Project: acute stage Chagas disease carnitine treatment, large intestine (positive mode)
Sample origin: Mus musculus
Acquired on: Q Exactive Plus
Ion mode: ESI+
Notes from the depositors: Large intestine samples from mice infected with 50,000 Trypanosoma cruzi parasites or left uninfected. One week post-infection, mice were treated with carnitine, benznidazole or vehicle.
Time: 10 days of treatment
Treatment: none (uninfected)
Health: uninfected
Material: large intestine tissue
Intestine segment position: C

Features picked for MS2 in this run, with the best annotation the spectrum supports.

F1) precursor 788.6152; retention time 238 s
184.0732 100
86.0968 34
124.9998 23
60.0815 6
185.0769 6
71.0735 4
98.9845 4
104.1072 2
PC 36:1, C44H86NO8P, [M+H]+; phosphatidylcholine by its class-specific fragments. Sum composition; the individual chains are not resolved.
Peak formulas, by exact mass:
- m/z 184.0732 C5H15NO4P+
- m/z 124.9998 C2H6O4P+
- m/z 86.0968 C5H12N+
- m/z 60.0815 C3H10N+

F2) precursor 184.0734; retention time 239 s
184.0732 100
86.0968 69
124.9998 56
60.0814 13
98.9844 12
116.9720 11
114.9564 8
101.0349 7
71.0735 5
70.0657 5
Ion formula C5H15NO4P+; adduct and structure open. Possibly formed in the source.
Peak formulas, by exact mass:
- m/z 184.0732 precursor
- m/z 124.9998 C2H6O4P+
- m/z 98.9844 H4O4P+
- m/z 86.0968 C5H12N+
- m/z 70.0657 C4H8N+
- m/z 60.0814 C3H10N+

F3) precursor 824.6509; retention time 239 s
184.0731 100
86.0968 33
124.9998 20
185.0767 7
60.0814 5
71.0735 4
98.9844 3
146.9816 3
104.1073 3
C48H91NO7P+; most likely C48H90NO7P as [M+H]+. No structure assigned. Likely class: Glycerophospholipids.
Peak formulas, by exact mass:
- m/z 184.0731 C5H15NO4P+
- m/z 124.9998 C2H6O4P+
- m/z 86.0968 C5H12N+
- m/z 60.0814 C3H10N+

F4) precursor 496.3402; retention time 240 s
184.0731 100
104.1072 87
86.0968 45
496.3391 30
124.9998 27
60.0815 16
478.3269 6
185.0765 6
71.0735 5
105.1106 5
Fragments are those of a lysophosphatidylcholine. Mass fits LPC 16:0, C24H50NO7P, as [M+H]+. The spectrum gives chain length, not branching or attachment site.
Peak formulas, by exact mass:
- m/z 496.3391 precursor
- m/z 184.0731 C5H15NO4P+
- m/z 124.9998 C2H6O4P+
- m/z 104.1072 C5H14NO+
- m/z 86.0968 C5H12N+
- m/z 60.0815 C3H10N+

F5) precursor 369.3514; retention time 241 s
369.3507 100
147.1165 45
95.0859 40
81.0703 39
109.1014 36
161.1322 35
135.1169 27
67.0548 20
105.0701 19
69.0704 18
Ion formula C27H45+; adduct and structure open. Likely class: Steroids and steroid derivatives.
Peak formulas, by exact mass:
- m/z 369.3507 precursor
- m/z 161.1322 C12H17+
- m/z 147.1165 C11H15+
- m/z 135.1169 C10H15+
- m/z 109.1014 C8H13+
- m/z 105.0701 C8H9+
- m/z 95.0859 C7H11+
- m/z 81.0703 C6H9+
- m/z 69.0704 C5H9+
- m/z 67.0548 C5H7+

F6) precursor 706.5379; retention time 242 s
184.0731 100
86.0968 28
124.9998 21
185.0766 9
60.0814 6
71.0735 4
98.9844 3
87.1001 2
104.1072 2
Lipid: PC 30:0 (C38H76NO8P, [M+H]+).
Peak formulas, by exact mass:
- m/z 184.0731 C5H15NO4P+
- m/z 124.9998 C2H6O4P+
- m/z 86.0968 C5H12N+
- m/z 60.0814 C3H10N+

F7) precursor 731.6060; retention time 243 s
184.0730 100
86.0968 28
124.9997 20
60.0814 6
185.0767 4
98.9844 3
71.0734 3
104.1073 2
SM 36:1;O2, C41H83N2O6P, [M+H]+; sphingomyelin by its class-specific fragments.
Peak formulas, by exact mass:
- m/z 184.0730 C5H15NO4P+
- m/z 124.9997 C2H6O4P+
- m/z 86.0968 C5H12N+
- m/z 60.0814 C3H10N+

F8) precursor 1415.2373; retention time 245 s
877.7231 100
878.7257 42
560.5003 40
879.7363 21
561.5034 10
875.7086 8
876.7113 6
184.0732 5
No confident match or formula.

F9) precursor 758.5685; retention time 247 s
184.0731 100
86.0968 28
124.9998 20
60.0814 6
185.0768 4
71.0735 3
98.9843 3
Lipid: PC 34:2 (C42H80NO8P, [M+H]+).
Peak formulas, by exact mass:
- m/z 184.0731 C5H15NO4P+
- m/z 124.9998 C2H6O4P+
- m/z 86.0968 C5H12N+
- m/z 60.0814 C3H10N+

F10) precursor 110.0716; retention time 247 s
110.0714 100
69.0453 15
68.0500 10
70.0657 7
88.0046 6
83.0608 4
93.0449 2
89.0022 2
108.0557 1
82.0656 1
Ion formula C5H8N3+; adduct and structure open.
Peak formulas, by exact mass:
- m/z 110.0714 precursor
- m/z 93.0449 C5H5N2+
- m/z 83.0608 C4H7N2+
- m/z 70.0657 C4H8N+
- m/z 69.0453 C3H5N2+
- m/z 68.0500 C4H6N+

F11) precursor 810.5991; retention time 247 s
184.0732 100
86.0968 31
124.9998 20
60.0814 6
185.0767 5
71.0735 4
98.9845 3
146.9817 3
C46H85NO8P+; most likely C46H84NO8P as [M+H]+. No structure assigned.
Peak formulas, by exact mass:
- m/z 184.0732 C5H15NO4P+
- m/z 124.9998 C2H6O4P+
- m/z 86.0968 C5H12N+
- m/z 60.0814 C3H10N+

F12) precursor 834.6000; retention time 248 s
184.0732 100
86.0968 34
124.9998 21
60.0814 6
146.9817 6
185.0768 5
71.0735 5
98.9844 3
Lipid PC 40:6 (C48H84NO8P, [M+H]+); chains and positions are not fixed.
Peak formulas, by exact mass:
- m/z 184.0732 C5H15NO4P+
- m/z 124.9998 C2H6O4P+
- m/z 86.0968 C5H12N+
- m/z 60.0814 C3H10N+

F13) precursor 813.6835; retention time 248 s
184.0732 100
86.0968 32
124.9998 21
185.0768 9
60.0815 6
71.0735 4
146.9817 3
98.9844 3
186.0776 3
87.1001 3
Lipid SM 42:2;O2 (C47H93N2O6P, [M+H]+); chains and positions are not fixed.
Peak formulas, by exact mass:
- m/z 184.0732 C5H15NO4P+
- m/z 124.9998 C2H6O4P+
- m/z 86.0968 C5H12N+
- m/z 60.0815 C3H10N+

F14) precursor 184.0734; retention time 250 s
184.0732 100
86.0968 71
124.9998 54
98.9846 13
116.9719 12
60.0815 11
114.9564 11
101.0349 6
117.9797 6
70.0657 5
Ion formula C5H15NO4P+; adduct and structure open. Possibly formed in the source.
Peak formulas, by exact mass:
- m/z 184.0732 precursor
- m/z 124.9998 C2H6O4P+
- m/z 98.9846 H4O4P+
- m/z 86.0968 C5H12N+
- m/z 70.0657 C4H8N+
- m/z 60.0815 C3H10N+

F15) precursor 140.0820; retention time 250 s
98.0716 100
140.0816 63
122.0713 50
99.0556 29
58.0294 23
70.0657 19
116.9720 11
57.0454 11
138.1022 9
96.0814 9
C6H10N3O+; most likely C6H9N3O as [M+H]+. No structure assigned.
Peak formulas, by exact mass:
- m/z 140.0816 precursor
- m/z 122.0713 C6H8N3+
- m/z 99.0556 C4H7N2O+
- m/z 98.0716 C4H8N3+
- m/z 70.0657 C4H8N+
- m/z 58.0294 C2H4NO+
- m/z 57.0454 C2H5N2+

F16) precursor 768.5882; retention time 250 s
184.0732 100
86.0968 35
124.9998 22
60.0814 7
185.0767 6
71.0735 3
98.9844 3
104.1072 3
Lipid: PC O-36:4 (C44H82NO7P, [M+H]+).
Peak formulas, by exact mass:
- m/z 184.0732 C5H15NO4P+
- m/z 124.9998 C2H6O4P+
- m/z 86.0968 C5H12N+
- m/z 60.0814 C3H10N+

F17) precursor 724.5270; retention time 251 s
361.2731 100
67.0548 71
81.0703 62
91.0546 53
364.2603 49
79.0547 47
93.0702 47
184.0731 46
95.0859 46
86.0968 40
Ion formula C41H75NO7P+; adduct and structure open. Likely class: Glycerophospholipids.
Peak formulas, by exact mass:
- m/z 364.2603 C18H39NO4P+
- m/z 361.2731 C23H37O3+
- m/z 184.0731 C5H15NO4P+
- m/z 95.0859 C7H11+
- m/z 93.0702 C7H9+
- m/z 91.0546 C7H7+
- m/z 86.0968 C5H12N+
- m/z 81.0703 C6H9+
- m/z 79.0547 C6H7+
- m/z 67.0548 C5H7+

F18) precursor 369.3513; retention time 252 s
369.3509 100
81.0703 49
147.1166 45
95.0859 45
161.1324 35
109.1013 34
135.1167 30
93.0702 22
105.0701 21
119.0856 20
Ion formula C27H45+; adduct and structure open. Likely class: Steroids and steroid derivatives.
Peak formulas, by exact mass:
- m/z 369.3509 precursor
- m/z 161.1324 C12H17+
- m/z 147.1166 C11H15+
- m/z 135.1167 C10H15+
- m/z 119.0856 C9H11+
- m/z 109.1013 C8H13+
- m/z 105.0701 C8H9+
- m/z 95.0859 C7H11+
- m/z 93.0702 C7H9+
- m/z 81.0703 C6H9+

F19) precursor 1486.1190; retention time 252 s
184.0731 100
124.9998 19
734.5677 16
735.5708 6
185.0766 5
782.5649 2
No confident match or formula.

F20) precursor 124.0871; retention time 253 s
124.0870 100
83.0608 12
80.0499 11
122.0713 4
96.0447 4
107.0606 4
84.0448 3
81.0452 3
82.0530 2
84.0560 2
Ion formula C6H10N3+; adduct and structure open. Likely class: Diazines.
Peak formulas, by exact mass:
- m/z 124.0870 precursor
- m/z 107.0606 C6H7N2+
- m/z 84.0560 C3H6N3+
- m/z 83.0608 C4H7N2+
- m/z 81.0452 C4H5N2+
- m/z 80.0499 C5H6N+

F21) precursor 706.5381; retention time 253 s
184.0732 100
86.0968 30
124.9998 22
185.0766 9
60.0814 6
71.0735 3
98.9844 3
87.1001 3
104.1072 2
[M+H]+ of PC 30:0, C38H76NO8P (rule-based lipid annotation).
Peak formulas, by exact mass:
- m/z 184.0732 C5H15NO4P+
- m/z 124.9998 C2H6O4P+
- m/z 86.0968 C5H12N+
- m/z 60.0814 C3H10N+

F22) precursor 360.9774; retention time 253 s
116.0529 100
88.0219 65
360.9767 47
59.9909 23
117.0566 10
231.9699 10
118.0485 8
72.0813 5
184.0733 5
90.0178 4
Not annotated.

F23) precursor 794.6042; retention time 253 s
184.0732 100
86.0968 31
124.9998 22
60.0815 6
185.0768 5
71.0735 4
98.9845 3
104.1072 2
ether phosphatidylcholine; PC O-38:5; C46H84NO7P; [M+H]+. Only the total of carbons and double bonds is known.
Peak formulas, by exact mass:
- m/z 184.0732 C5H15NO4P+
- m/z 124.9998 C2H6O4P+
- m/z 86.0968 C5H12N+
- m/z 60.0815 C3H10N+

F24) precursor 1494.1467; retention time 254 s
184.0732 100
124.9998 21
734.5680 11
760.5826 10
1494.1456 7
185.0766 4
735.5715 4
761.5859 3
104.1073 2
No annotation.

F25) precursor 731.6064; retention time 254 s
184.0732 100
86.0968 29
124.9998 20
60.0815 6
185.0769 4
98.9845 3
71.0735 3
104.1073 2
Lipid: SM 36:1;O2 (C41H83N2O6P, [M+H]+).
Peak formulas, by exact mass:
- m/z 184.0732 C5H15NO4P+
- m/z 124.9998 C2H6O4P+
- m/z 86.0968 C5H12N+
- m/z 60.0815 C3H10N+

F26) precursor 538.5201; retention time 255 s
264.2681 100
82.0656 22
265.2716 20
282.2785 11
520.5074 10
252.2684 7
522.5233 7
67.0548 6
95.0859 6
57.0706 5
ceramide; Cer 18:1;O2/16:0; C34H67NO3; [M+H]+. Double-bond positions are not determined.
Peak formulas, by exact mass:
- m/z 520.5074 C34H66NO2+
- m/z 282.2785 C18H36NO+
- m/z 264.2681 C18H34N+
- m/z 252.2684 C17H34N+
- m/z 95.0859 C7H11+
- m/z 82.0656 C5H8N+
- m/z 67.0548 C5H7+
- m/z 57.0706 C4H9+

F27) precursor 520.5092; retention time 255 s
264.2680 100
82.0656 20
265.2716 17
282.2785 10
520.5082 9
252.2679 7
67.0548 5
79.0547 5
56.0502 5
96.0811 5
ceramide; Cer 18:1;O2/16:0; C34H67NO3; [M+H-H2O]+.
Peak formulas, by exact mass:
- m/z 520.5082 precursor
- m/z 282.2785 C18H36NO+
- m/z 264.2680 C18H34N+
- m/z 252.2679 C17H34N+
- m/z 96.0811 C6H10N+
- m/z 82.0656 C5H8N+
- m/z 79.0547 C6H7+
- m/z 67.0548 C5H7+
- m/z 56.0502 C3H6N+

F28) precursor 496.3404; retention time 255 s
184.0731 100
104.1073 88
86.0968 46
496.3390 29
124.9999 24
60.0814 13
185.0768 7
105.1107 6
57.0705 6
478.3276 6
Fragments are those of a lysophosphatidylcholine. Mass fits LPC 16:0, C24H50NO7P, as [M+H]+. Branching and the place of the chain on the backbone are not determined.
Peak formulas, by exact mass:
- m/z 496.3390 precursor
- m/z 184.0731 C5H15NO4P+
- m/z 124.9999 C2H6O4P+
- m/z 104.1073 C5H14NO+
- m/z 86.0968 C5H12N+
- m/z 60.0814 C3H10N+
- m/z 57.0705 C4H9+

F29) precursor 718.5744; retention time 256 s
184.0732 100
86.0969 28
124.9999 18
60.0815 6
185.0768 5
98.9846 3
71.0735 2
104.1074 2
ether phosphatidylcholine; PC O-32:1; C40H80NO7P; [M+H]+.
Peak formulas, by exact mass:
- m/z 184.0732 C5H15NO4P+
- m/z 124.9999 C2H6O4P+
- m/z 86.0969 C5H12N+
- m/z 60.0815 C3H10N+

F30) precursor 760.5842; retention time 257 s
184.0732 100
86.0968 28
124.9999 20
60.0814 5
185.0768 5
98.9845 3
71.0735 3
Level 3: PC 34:1 | C42H82NO8P | [M+H]+. Sum composition; the individual chains are not resolved.
Peak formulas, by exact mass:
- m/z 184.0732 C5H15NO4P+
- m/z 124.9999 C2H6O4P+
- m/z 86.0968 C5H12N+
- m/z 60.0814 C3H10N+
